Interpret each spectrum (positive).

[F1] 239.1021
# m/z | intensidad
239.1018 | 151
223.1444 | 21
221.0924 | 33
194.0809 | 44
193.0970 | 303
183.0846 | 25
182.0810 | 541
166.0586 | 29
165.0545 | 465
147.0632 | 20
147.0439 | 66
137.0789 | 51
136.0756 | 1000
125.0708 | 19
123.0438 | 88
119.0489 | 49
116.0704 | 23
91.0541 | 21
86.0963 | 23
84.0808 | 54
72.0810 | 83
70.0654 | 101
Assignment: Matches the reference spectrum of Gly-Tyr. Formula C11H14N2O4, ion [M+H]+, structure c1cc(CC(NC(=O)CN)C(=O)O)ccc1O. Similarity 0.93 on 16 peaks. tR 27 s.
Fragment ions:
  m/z 70.0654 C4H8N+
  m/z 72.0810 C4H10N+
  m/z 84.0808 C5H10N+
  m/z 86.0963 C5H12N+
  m/z 91.0541 C7H7+ benzyl/tropylium
  m/z 116.0704 C5H10NO2+
  m/z 119.0489 C8H7O+
  m/z 123.0438 C7H7O2+
  m/z 136.0756 C8H10NO+ tyrosine immonium
  m/z 147.0439 C9H7O2+
  m/z 165.0545 C9H9O3+
  m/z 182.0810 C9H12NO3+
  m/z 193.0970 C10H13N2O2+
  m/z 194.0809 C10H12NO3+
  m/z 221.0924 C11H13N2O3+
  m/z 239.1018 C11H15N2O4+ (precursor)

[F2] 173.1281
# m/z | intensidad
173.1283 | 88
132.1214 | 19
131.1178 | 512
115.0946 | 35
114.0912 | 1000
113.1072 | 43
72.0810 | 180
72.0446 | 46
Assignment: [M+H]+, C8H16N2O2, CC(=O)NCCCCNC(C)=O, N-(4-acetamidobutyl)acetamide [level 2]. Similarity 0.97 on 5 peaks. tR 27 s.
Fragment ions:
  m/z 72.0446 C3H6NO+
  m/z 72.0810 C4H10N+
  m/z 113.1072 C6H13N2+
  m/z 114.0912 C6H12NO+
  m/z 131.1178 C6H15N2O+
  m/z 173.1283 C8H17N2O2+ (precursor)

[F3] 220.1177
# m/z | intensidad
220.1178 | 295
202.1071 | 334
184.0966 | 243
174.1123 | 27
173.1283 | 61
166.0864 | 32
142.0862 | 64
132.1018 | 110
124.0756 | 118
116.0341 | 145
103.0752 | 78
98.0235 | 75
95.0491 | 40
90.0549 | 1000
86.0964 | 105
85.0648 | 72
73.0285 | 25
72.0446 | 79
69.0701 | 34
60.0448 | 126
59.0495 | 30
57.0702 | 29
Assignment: Putatively pantothenic acid (C9H17NO5, [M+H]+): CC(C)(CO)C(O)C(=O)NCCC(=O)O. (Organic oxygen compounds / Organooxygen compounds). tR 31 s.
Fragment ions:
  m/z 57.0702 C4H9+
  m/z 59.0495 C3H7O+
  m/z 69.0701 C5H9+
  m/z 72.0446 C3H6NO+
  m/z 73.0285 C3H5O2+
  m/z 85.0648 C5H9O+
  m/z 86.0964 C5H12N+
  m/z 90.0549 C3H8NO2+
  m/z 95.0491 C6H7O+
  m/z 98.0235 C4H4NO2+
  m/z 103.0752 C5H11O2+
  m/z 116.0341 C4H6NO3+
  m/z 124.0756 C7H10NO+
  m/z 142.0862 C7H12NO2+
  m/z 166.0864 C9H12NO2+
  m/z 174.1123 C8H16NO3+
  m/z 184.0966 C9H14NO3+
  m/z 202.1071 C9H16NO4+
  m/z 220.1178 C9H18NO5+ (precursor)

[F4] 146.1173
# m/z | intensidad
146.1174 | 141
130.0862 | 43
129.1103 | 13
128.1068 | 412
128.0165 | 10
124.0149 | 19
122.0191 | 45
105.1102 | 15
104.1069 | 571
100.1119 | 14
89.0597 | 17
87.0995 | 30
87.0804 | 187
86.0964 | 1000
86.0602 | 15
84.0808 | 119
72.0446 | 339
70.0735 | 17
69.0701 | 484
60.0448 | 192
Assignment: Ion formula C7H16NO2+; adduct and structure open. (p = 1.00). tR 32 s.
Fragment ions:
  m/z 60.0448 C2H6NO+
  m/z 69.0701 C5H9+
  m/z 72.0446 C3H6NO+
  m/z 84.0808 C5H10N+
  m/z 86.0964 C5H12N+
  m/z 87.0804 C5H11O+
  m/z 104.1069 C5H14NO+
  m/z 128.1068 C7H14NO+
  m/z 130.0862 C6H12NO2+
  m/z 146.1174 C7H16NO2+ (precursor)

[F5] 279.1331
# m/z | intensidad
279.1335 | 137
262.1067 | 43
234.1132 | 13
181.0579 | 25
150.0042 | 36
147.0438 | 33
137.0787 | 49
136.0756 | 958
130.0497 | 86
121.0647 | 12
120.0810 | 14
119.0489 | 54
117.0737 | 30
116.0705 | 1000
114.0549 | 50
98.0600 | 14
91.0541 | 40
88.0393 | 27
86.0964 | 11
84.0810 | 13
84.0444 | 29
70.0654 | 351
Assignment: tyrosyl-proline, C14H18N2O4, [M+H]+, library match (level 2). SMILES c1cc(O)ccc1CC(N)C(=O)N1CCCC1C(=O)O. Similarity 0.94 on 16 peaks. tR 37 s.
Fragment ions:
  m/z 70.0654 C4H8N+ pyrrolinium (proline/pyrrolidine immonium)
  m/z 84.0444 C4H6NO+
  m/z 84.0810 C5H10N+
  m/z 86.0964 C5H12N+
  m/z 91.0541 C7H7+ benzyl/tropylium
  m/z 114.0549 C5H8NO2+
  m/z 116.0705 C5H10NO2+
  m/z 119.0489 C8H7O+
  m/z 120.0810 C8H10N+ phenylalanine immonium
  m/z 121.0647 C8H9O+
  m/z 136.0756 C8H10NO+ tyrosine immonium
  m/z 147.0438 C9H7O2+
  m/z 234.1132 C13H16NO3+
  m/z 262.1067 C14H16NO4+
  m/z 279.1335 C14H19N2O4+ (precursor)

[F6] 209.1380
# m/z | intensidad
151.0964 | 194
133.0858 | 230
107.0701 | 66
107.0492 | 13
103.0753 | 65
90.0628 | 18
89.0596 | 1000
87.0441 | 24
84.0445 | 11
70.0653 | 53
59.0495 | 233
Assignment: Ion formula C9H21O5+; adduct and structure open. Class: Organooxygen compounds. (p = 1.00). tR 47 s.
Fragment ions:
  m/z 59.0495 C3H7O+
  m/z 89.0596 C4H9O2+
  m/z 103.0753 C5H11O2+
  m/z 107.0701 C4H11O3+
  m/z 133.0858 C6H13O3+
  m/z 151.0964 C6H15O4+

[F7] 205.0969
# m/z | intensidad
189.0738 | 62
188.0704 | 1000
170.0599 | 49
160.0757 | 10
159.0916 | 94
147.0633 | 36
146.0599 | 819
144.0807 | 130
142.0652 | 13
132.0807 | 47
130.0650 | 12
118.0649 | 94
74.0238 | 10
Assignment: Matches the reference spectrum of Tryptophan. Formula C11H12N2O2, ion [M+H]+, structure NC(Cc1c[nH]c2ccccc12)C(=O)O. The spectrum does not separate it from O=C(O)CNCc1c[nH]c2ccccc12. Compound class: Organoheterocyclic compounds / Indoles and derivatives. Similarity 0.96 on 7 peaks. tR 48 s.
Fragment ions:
  m/z 74.0238 C2H4NO2+
  m/z 118.0649 C8H8N+
  m/z 130.0650 C9H8N+
  m/z 132.0807 C9H10N+
  m/z 142.0652 C10H8N+
  m/z 144.0807 C10H10N+
  m/z 146.0599 C9H8NO+
  m/z 159.0916 C10H11N2+
  m/z 160.0757 C10H10NO+
  m/z 170.0599 C11H8NO+
  m/z 188.0704 C11H10NO2+

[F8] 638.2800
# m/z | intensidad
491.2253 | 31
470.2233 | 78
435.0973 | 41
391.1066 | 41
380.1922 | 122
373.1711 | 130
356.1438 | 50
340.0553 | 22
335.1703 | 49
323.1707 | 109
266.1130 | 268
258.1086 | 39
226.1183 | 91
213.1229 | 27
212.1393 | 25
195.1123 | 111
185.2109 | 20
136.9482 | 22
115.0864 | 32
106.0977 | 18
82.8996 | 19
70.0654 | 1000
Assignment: Unassigned. tR 50 s.

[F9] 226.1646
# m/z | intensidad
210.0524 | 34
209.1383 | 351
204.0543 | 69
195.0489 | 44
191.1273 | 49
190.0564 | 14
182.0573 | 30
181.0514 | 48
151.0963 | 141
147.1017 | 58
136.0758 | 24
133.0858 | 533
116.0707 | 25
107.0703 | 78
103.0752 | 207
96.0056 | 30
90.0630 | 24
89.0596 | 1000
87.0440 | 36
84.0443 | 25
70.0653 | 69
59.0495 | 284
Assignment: C9H24NO5+; most likely C9H20O5 as [M+NH4]+. No structure assigned. Class: Organooxygen compounds. (p = 0.99). tR 50 s.
Candidates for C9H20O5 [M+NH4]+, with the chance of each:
  COCCOCCOCCOCCO, p=45%
  3-[2-[2-(2-hydroxyethoxy)ethoxy]ethoxy]propan-1-ol, OCCCOCCOCCOCCO (in silico), p=5%
  1-[2-[2-(2-hydroxyethoxy)ethoxy]ethoxy]propan-2-ol, CC(O)COCCOCCOCCO (in silico), p=3%
  none of these, p=47%
Fragment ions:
  m/z 59.0495 C3H7O+
  m/z 89.0596 C4H9O2+
  m/z 103.0752 C5H11O2+
  m/z 107.0703 C4H11O3+
  m/z 133.0858 C6H13O3+
  m/z 147.1017 C7H15O3+
  m/z 151.0963 C6H15O4+
  m/z 191.1273 C9H19O4+
  m/z 209.1383 C9H21O5+

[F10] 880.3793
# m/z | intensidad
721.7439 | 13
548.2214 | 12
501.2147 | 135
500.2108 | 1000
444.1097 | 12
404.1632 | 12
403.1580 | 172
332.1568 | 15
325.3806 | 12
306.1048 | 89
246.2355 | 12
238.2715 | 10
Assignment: Not annotated. tR 57 s.

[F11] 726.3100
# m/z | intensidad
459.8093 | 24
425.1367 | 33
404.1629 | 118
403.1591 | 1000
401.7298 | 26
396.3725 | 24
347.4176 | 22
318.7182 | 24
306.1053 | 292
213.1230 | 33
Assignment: Unknown. tR 59 s.

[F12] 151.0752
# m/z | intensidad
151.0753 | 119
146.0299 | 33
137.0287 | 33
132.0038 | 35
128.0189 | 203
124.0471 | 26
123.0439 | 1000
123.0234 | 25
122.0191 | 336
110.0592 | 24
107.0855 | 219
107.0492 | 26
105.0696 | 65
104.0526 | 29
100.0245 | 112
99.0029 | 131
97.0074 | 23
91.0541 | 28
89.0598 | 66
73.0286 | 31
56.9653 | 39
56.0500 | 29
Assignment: Ion formula C9H11O2+; adduct and structure open. (p = 1.00). tR 60 s.
Fragment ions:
  m/z 105.0696 C8H9+
  m/z 107.0855 C8H11+
  m/z 123.0439 C7H7O2+
  m/z 151.0753 C9H11O2+ (precursor)

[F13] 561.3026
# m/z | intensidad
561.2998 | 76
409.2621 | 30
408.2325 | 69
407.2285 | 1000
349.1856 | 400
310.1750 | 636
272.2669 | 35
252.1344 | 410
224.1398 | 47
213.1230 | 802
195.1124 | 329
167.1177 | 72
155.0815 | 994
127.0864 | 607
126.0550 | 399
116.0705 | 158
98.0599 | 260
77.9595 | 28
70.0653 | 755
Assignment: C27H41N6O7+; most likely C27H40N6O7 as [M+H]+. No structure assigned. Class: Polypeptides. (p = 0.99). tR 62 s.
Candidates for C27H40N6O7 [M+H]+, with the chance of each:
  NCC(=O)N1CCCC1C(=O)N1CCCC1C(=O)N1CCCC1C(=O)N1CCCC1C(=O)N1CCCC1C(=O)O, p=47%
  O=C(NCC(=O)N1CCCC1C(=O)N1CCCC1C(=O)N1CCCC1C(=O)N1CCCC1C(=O)O)C1CCCN1 (in silico), p=3%
  none of these, p=50%
Fragment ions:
  m/z 70.0653 C4H8N+
  m/z 98.0599 C5H8NO+
  m/z 116.0705 C5H10NO2+
  m/z 126.0550 C6H8NO2+
  m/z 127.0864 C6H11N2O+
  m/z 155.0815 C7H11N2O2+
  m/z 167.1177 C9H15N2O+
  m/z 195.1124 C10H15N2O2+
  m/z 213.1230 C10H17N2O3+
  m/z 224.1398 C11H18N3O2+
  m/z 252.1344 C12H18N3O3+
  m/z 310.1750 C15H24N3O4+
  m/z 349.1856 C17H25N4O4+
  m/z 407.2285 C20H31N4O5+
  m/z 561.2998 C27H41N6O7+ (precursor)

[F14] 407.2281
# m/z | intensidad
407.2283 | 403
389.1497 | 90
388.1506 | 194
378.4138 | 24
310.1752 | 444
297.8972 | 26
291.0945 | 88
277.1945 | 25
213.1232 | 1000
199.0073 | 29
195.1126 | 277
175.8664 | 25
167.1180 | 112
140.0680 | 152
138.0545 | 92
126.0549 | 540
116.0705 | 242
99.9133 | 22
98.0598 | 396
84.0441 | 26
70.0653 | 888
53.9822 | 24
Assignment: C20H31N4O5+; most likely C20H30N4O5 as [M+H]+. No structure assigned. (p = 0.98). tR 64 s.
Candidates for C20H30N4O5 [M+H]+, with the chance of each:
  O=C(O)C1CCCN1C(=O)C1CCCN1C(=O)C1CCCN1C(=O)C1CCCN1 (in silico), p=22%
  O=C(OC(=O)C1CCCN1C(=O)C1CCCN1)C1CCCN1C(=O)C1CCCN1, p=3%
  none of these, p=75%
Fragment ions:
  m/z 70.0653 C4H8N+
  m/z 98.0598 C5H8NO+
  m/z 116.0705 C5H10NO2+
  m/z 126.0549 C6H8NO2+
  m/z 138.0545 C7H8NO2+
  m/z 167.1180 C9H15N2O+
  m/z 195.1126 C10H15N2O2+
  m/z 213.1232 C10H17N2O3+
  m/z 310.1752 C15H24N3O4+
  m/z 407.2283 C20H31N4O5+ (precursor)

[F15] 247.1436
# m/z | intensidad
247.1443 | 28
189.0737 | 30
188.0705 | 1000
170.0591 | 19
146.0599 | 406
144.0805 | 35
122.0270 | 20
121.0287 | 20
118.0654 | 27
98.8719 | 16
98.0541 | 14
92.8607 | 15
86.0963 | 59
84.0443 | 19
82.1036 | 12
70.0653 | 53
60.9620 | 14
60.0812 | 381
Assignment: [M+H]+ of Hypaphorine (C14H18N2O2); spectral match. C[N+](C)(C)C(Cc1c[nH]c2ccccc12)C(=O)[O-]. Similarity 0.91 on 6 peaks. tR 72 s.
Fragment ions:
  m/z 60.0812 C3H10N+ protonated trimethylamine
  m/z 118.0654 C8H8N+
  m/z 144.0805 C10H10N+
  m/z 146.0599 C9H8NO+
  m/z 170.0591 C11H8NO+
  m/z 188.0705 C11H10NO2+
  m/z 247.1443 C14H19N2O2+ (precursor)

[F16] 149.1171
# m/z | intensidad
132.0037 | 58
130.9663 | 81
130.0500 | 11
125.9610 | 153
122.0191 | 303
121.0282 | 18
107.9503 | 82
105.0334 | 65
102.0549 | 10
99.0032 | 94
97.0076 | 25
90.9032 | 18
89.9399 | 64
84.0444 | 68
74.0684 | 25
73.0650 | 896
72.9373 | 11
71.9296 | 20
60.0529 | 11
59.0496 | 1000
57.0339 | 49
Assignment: C7H17O3+; most likely C7H16O3 as [M+H]+. No structure assigned. Class: Organooxygen compounds. (p = 0.94). tR 79 s.
Fragment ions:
  m/z 57.0339 C3H5O+
  m/z 59.0496 C3H7O+
  m/z 73.0650 C4H9O+

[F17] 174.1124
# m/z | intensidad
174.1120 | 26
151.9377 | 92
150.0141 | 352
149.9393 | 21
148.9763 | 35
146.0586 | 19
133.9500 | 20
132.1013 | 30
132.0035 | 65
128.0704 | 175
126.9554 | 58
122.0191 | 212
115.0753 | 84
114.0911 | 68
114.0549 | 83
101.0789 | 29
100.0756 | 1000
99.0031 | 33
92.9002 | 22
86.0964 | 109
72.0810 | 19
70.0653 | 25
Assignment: C8H16NO3+; most likely C8H15NO3 as [M+H]+. No structure assigned. (p = 0.92). tR 86 s.
Fragment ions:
  m/z 86.0964 C5H12N+
  m/z 100.0756 C5H10NO+
  m/z 114.0549 C5H8NO2+
  m/z 114.0911 C6H12NO+
  m/z 115.0753 C6H11O2+
  m/z 128.0704 C6H10NO2+
  m/z 174.1120 C8H16NO3+ (precursor)

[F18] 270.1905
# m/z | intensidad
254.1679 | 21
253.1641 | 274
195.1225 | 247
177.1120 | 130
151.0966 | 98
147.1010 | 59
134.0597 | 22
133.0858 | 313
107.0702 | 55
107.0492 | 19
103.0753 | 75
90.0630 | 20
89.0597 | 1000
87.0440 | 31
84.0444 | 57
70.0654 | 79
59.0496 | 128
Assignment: C11H28NO6+; most likely C11H24O6 as [M+NH4]+. No structure assigned. Class: Organooxygen compounds. (p = 0.99). tR 90 s.
Candidates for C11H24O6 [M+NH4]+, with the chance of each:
  CC(CO)OCCOCCOCCOCCO (in silico), p=10%
  CC(O)COCCOCCOCCOCCO, p=10%
  2,5,8,11,14-Pentaoxahexadecan-16-ol, COCCOCCOCCOCCOCCO, p=7%
  none of these, p=73%
Fragment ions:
  m/z 59.0496 C3H7O+
  m/z 89.0597 C4H9O2+
  m/z 103.0753 C5H11O2+
  m/z 107.0702 C4H11O3+
  m/z 133.0858 C6H13O3+
  m/z 147.1010 C7H15O3+
  m/z 151.0966 C6H15O4+
  m/z 177.1120 C8H17O4+
  m/z 195.1225 C8H19O5+
  m/z 253.1641 C11H25O6+

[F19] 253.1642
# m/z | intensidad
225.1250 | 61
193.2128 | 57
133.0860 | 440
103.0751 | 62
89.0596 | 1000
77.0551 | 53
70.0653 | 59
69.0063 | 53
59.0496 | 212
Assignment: C11H25O6+; most likely C11H24O6 as [M+H]+. No structure assigned. Class: Organooxygen compounds. (p = 0.96). tR 108 s.
Candidates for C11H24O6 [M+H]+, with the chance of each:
  CC(CO)OCCOCCOCCOCCO (in silico), p=11%
  none of these, p=89%
Fragment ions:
  m/z 59.0496 C3H7O+
  m/z 89.0596 C4H9O2+
  m/z 103.0751 C5H11O2+
  m/z 133.0860 C6H13O3+

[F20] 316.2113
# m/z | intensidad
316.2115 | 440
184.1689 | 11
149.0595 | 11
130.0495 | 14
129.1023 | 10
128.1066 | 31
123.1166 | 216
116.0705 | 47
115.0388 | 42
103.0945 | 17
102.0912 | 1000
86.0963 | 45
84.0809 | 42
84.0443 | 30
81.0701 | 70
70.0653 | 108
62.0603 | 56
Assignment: C16H30NO5+; most likely C16H29NO5 as [M+H]+. No structure assigned. Class: Fatty Acyls. (p = 0.97). tR 115 s.
Candidates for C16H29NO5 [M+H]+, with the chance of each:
  COC(=O)CCC(=O)OCCN1C(C)(C)CC(O)CC1(C)C, p=10%
  CC1(C)CC(OC(=O)CCCC(=O)O)CC(C)(C)N1CCO (in silico), p=4%
  COC(=O)CCC(=O)OC1CC(C)(C)N(CCO)C(C)(C)C1 (in silico), p=4%
  none of these, p=82%
Fragment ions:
  m/z 62.0603 C2H8NO+
  m/z 70.0653 C4H8N+
  m/z 81.0701 C6H9+
  m/z 84.0809 C5H10N+
  m/z 86.0963 C5H12N+
  m/z 102.0912 C5H12NO+
  m/z 115.0388 C5H7O3+
  m/z 116.0705 C5H10NO2+
  m/z 123.1166 C9H15+
  m/z 316.2115 C16H30NO5+ (precursor)

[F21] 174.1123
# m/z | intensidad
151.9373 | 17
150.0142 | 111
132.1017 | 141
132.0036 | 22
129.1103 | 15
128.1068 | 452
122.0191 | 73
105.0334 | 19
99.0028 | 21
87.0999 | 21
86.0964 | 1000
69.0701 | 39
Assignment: C8H16NO3+; most likely C8H15NO3 as [M+H]+. No structure assigned. Class: Carboxylic acids and derivatives. (p = 1.00). tR 122 s.
Candidates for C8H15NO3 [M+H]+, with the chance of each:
  N-acetyl-l-leucine, CC(=O)NC(CC(C)C)C(=O)O, p=19%
  N-Acetyl-allo-isoleucine, CCC(C)C(NC(C)=O)C(=O)O, p=12%
  N-acetyl-d-norleucine, CCCCC(NC(C)=O)C(=O)O, p=10%
  none of these, p=59%
Fragment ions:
  m/z 86.0964 C5H12N+
  m/z 128.1068 C7H14NO+
  m/z 132.1017 C6H14NO2+

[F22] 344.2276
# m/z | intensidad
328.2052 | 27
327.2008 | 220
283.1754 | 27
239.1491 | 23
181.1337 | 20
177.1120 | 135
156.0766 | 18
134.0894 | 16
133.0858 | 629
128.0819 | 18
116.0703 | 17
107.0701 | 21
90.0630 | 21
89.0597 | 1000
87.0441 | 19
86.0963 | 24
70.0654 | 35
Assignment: [M+NH4]+ of C14H30O8: heptaethylene glycol, OCCOCCOCCOCCOCCOCCOCCO. Class: Organooxygen compounds. (p = 0.96). tR 127 s.
Candidates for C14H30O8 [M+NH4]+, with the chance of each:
  heptaethylene glycol, OCCOCCOCCOCCOCCOCCOCCO, p=96%
  none of these, p=4%
Fragment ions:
  m/z 89.0597 C4H9O2+
  m/z 133.0858 C6H13O3+
  m/z 177.1120 C8H17O4+
  m/z 327.2008 C14H31O8+

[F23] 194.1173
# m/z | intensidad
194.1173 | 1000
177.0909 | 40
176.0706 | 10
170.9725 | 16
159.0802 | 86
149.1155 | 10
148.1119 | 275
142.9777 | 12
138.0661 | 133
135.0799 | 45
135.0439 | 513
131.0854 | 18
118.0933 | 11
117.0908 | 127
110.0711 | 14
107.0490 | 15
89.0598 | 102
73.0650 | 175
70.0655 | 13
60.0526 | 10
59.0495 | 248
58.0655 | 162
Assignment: C11H16NO2+; most likely C11H15NO2 as [M+H]+. No structure assigned. (p = 0.94). tR 132 s.
Candidates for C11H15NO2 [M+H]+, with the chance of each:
  2-phenyl-2-(propylamino)acetic acid, CCCNC(C(=O)O)c1ccccc1, p=16%
  2-phenyl-2-(propan-2-ylamino)acetic acid, CC(C)NC(C(=O)O)c1ccccc1, p=5%
  none of these, p=79%
Fragment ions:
  m/z 58.0655 C3H8N+
  m/z 59.0495 C3H7O+
  m/z 73.0650 C4H9O+
  m/z 117.0908 C6H13O2+
  m/z 135.0439 C8H7O2+
  m/z 135.0799 C9H11O+
  m/z 148.1119 C10H14N+
  m/z 159.0802 C11H11O+
  m/z 177.0909 C11H13O2+
  m/z 194.1173 C11H16NO2+ (precursor)

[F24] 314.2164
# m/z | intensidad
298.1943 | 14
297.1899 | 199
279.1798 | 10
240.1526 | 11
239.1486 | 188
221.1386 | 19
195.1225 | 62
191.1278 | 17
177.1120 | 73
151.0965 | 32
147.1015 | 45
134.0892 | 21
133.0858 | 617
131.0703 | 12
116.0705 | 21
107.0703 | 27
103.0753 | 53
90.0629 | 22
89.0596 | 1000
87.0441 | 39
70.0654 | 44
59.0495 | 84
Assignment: C13H32NO7+; most likely C13H28O7 as [M+NH4]+. No structure assigned. Class: Organooxygen compounds. (p = 1.00). tR 133 s.
Candidates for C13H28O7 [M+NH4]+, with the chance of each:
  hexaethylene glycol monomethyl ether, COCCOCCOCCOCCOCCOCCO, p=30%
  OCCCOCCOCCOCCOCCOCCO, p=25%
  CC(O)COCCOCCOCCOCCOCCO, p=7%
  none of these, p=38%
Fragment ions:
  m/z 59.0495 C3H7O+
  m/z 89.0596 C4H9O2+
  m/z 103.0753 C5H11O2+
  m/z 133.0858 C6H13O3+
  m/z 147.1015 C7H15O3+
  m/z 195.1225 C8H19O5+
  m/z 239.1486 C10H23O6+
  m/z 297.1899 C13H29O7+

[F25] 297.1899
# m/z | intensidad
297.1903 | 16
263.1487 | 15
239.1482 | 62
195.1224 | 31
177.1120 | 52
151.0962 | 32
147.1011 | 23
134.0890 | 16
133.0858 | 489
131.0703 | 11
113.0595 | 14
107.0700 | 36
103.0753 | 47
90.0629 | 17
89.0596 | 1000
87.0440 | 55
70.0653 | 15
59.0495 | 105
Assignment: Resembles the [M+H]+ spectrum of Tetraethyleneglycol monobutyl ether (CCCCOCCOCCOCCOCCO, m/z 251.1853); the precursor differs by +CH2O2. (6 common, 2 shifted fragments) Formula C13H28O7, [M+H]+. Treat the relationship as a lead only. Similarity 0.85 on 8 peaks. May be an in-source fragment of F24. tR 133 s.
Fragment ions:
  m/z 59.0495 C3H7O+
  m/z 87.0440 C4H7O2+
  m/z 89.0596 C4H9O2+
  m/z 103.0753 C5H11O2+
  m/z 107.0700 C4H11O3+
  m/z 133.0858 C6H13O3+
  m/z 147.1011 C7H15O3+
  m/z 151.0962 C6H15O4+
  m/z 177.1120 C8H17O4+
  m/z 195.1224 C8H19O5+
  m/z 297.1903 C13H29O7+ (precursor)

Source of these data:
Sample origin: Homo sapiens
MS platform: Q Exactive
Preparation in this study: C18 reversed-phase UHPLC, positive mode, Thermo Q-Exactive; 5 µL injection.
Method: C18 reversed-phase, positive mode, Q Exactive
Time: 19:00
Data set: SEED - - part 1 Jan 2018
Keywords: SEED, Human
Accession: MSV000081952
